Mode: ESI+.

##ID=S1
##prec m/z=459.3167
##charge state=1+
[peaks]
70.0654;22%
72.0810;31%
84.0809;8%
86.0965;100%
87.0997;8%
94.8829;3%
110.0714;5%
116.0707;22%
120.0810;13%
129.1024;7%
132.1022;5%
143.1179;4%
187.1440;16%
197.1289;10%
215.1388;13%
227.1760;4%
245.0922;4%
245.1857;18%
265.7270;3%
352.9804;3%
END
Ion C22H43N4O6+, likely [M+H]+ of C22H42N4O6; structure open. RT 3.0 min.
Fragment ions: 70.0654 C4H8N+; 72.0810 C4H10N+; 84.0809 C5H10N+; 86.0965 C5H12N+; 110.0714 C5H8N3+; 116.0707 C5H10NO2+; 120.0810 C8H10N+; 129.1024 C6H13N2O+; 132.1022 C6H14NO2+; 143.1179 C7H15N2O+; 187.1440 C9H19N2O2+; 197.1289 C10H17N2O2+; 215.1388 C10H19N2O3+; 245.1857 C12H25N2O3+

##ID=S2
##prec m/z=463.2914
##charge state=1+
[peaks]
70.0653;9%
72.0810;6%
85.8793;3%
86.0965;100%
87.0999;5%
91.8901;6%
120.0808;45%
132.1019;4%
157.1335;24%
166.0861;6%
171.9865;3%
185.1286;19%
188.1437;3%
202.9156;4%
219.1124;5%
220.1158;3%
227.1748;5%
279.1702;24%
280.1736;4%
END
Ion C24H39N4O5+, likely [M+H]+ of C24H38N4O5; structure open. Class: Polypeptides. RT 3.1 min.
Fragment ions: 70.0653 C4H8N+; 72.0810 C4H10N+; 86.0965 C5H12N+; 120.0808 C8H10N+; 157.1335 C8H17N2O+; 166.0861 C9H12NO2+; 185.1286 C9H17N2O2+; 219.1124 C12H15N2O2+; 227.1748 C12H23N2O2+; 279.1702 C15H23N2O3+

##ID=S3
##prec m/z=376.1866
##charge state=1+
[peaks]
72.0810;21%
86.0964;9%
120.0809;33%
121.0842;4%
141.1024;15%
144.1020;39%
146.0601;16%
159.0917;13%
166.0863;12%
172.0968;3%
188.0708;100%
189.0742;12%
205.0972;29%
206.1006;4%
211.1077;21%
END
The ion is C19H26N3O5+. RT 3.2 min.
Fragment ions: 72.0810 C4H10N+; 86.0964 C5H12N+; 120.0809 C8H10N+; 141.1024 C7H13N2O+; 144.1020 C7H14NO2+; 146.0601 C9H8NO+; 159.0917 C10H11N2+; 166.0863 C9H12NO2+; 188.0708 C11H10NO2+; 205.0972 C11H13N2O2+; 211.1077 C10H15N2O3+

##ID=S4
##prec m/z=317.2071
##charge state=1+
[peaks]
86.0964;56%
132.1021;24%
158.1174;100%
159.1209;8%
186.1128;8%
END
Ion C15H29N2O5+, likely [M+H]+ of C15H28N2O5; structure open. Class: Carboxylic acids and derivatives. RT 3.2 min.
Fragment ions: 86.0964 C5H12N+; 132.1021 C6H14NO2+; 158.1174 C8H16NO2+; 186.1128 C9H16NO3+

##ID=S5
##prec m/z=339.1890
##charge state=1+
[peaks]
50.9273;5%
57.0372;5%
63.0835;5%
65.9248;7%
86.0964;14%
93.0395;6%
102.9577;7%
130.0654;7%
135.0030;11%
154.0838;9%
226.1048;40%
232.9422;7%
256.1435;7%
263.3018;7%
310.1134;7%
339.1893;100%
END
Ion C15H28N2NaO5+, likely [M+Na]+ of C15H28N2O5; structure open. Another ion of the same compound would help confirm this. RT 3.2 min.
Fragment ions: 86.0964 C5H12N+; 130.0654 C9H8N+; 135.0030 C2H3N2O5+; 154.0838 C6H13NNaO2+; 226.1048 C9H17NNaO4+; 339.1893 C15H28N2NaO5+ precursor

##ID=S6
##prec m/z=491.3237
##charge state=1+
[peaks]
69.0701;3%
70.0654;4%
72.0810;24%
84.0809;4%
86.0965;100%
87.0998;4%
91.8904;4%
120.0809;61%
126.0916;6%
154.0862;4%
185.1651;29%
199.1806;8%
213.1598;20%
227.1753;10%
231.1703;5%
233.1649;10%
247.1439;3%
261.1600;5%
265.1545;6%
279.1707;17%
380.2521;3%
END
Ion C26H43N4O5+, likely [M+H]+ of C26H42N4O5; structure open. Class: Polypeptides. RT 3.2 min.
Fragment ions: 72.0810 C4H10N+; 86.0965 C5H12N+; 120.0809 C8H10N+; 126.0916 C7H12NO+; 185.1651 C10H21N2O+; 199.1806 C11H23N2O+; 213.1598 C11H21N2O2+; 227.1753 C12H23N2O2+; 231.1703 C11H23N2O3+; 233.1649 C14H21N2O+; 261.1600 C15H21N2O2+; 265.1545 C14H21N2O3+; 279.1707 C15H23N2O3+

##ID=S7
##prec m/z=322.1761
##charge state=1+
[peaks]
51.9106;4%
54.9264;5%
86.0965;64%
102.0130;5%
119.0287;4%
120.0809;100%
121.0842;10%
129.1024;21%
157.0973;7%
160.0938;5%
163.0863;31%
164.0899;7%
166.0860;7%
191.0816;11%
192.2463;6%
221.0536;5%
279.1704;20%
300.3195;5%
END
The ion is C16H24N3O4+. Class: Carboxylic acids and derivatives. RT 3.3 min.
Fragment ions: 86.0965 C5H12N+; 120.0809 C8H10N+; 129.1024 C6H13N2O+; 157.0973 C7H13N2O2+; 163.0863 C9H11N2O+; 166.0860 C9H12NO2+; 191.0816 C10H11N2O2+; 279.1704 C15H23N2O3+

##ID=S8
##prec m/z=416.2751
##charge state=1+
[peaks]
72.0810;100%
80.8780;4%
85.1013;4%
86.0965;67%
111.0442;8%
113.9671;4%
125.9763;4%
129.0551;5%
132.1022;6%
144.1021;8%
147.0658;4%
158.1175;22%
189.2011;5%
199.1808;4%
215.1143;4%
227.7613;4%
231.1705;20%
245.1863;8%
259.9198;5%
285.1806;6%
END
Ion C20H38N3O6+, likely [M+H]+ of C20H37N3O6; structure open. Class: Carboxylic acids and derivatives. RT 3.4 min.
Fragment ions: 72.0810 C4H10N+; 85.1013 C6H13+; 86.0965 C5H12N+; 111.0442 C6H7O2+; 129.0551 C6H9O3+; 132.1022 C6H14NO2+; 144.1021 C7H14NO2+; 158.1175 C8H16NO2+; 199.1808 C11H23N2O+; 231.1705 C11H23N2O3+; 245.1863 C12H25N2O3+; 285.1806 C14H25N2O4+

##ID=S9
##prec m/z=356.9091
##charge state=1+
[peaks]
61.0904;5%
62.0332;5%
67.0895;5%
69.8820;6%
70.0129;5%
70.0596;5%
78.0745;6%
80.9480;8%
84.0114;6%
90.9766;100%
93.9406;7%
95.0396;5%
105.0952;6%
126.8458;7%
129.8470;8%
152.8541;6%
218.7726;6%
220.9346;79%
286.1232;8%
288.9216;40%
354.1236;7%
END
No annotation. RT 4.5 min.

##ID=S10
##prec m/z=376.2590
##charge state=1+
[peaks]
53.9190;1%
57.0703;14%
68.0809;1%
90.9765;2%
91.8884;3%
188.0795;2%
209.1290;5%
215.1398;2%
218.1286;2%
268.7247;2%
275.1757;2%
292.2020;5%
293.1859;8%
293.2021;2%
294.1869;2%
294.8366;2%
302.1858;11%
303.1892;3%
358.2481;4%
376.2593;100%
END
The ion is C21H34N3O3+. RT 4.6 min.
Fragment ions: 57.0703 C4H9+; 209.1290 C11H17N2O2+; 215.1398 C10H19N2O3+; 218.1286 C12H16N3O+; 275.1757 C16H23N2O2+; 292.2020 C16H26N3O2+; 293.1859 C16H25N2O3+; 293.2021 C20H25N2+; 302.1858 C17H24N3O2+; 358.2481 C21H32N3O2+; 376.2593 C21H34N3O3+ precursor

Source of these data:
Source: Enterococcus faecalis
Instrument: Q Exactive
Preparation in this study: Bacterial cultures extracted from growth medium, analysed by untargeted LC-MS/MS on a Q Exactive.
Treatment: no bile acids (control)
Strain: G000007785 | Enterococcus faecalis TX0104
Material: bacterial culture
Time: 72 h
Data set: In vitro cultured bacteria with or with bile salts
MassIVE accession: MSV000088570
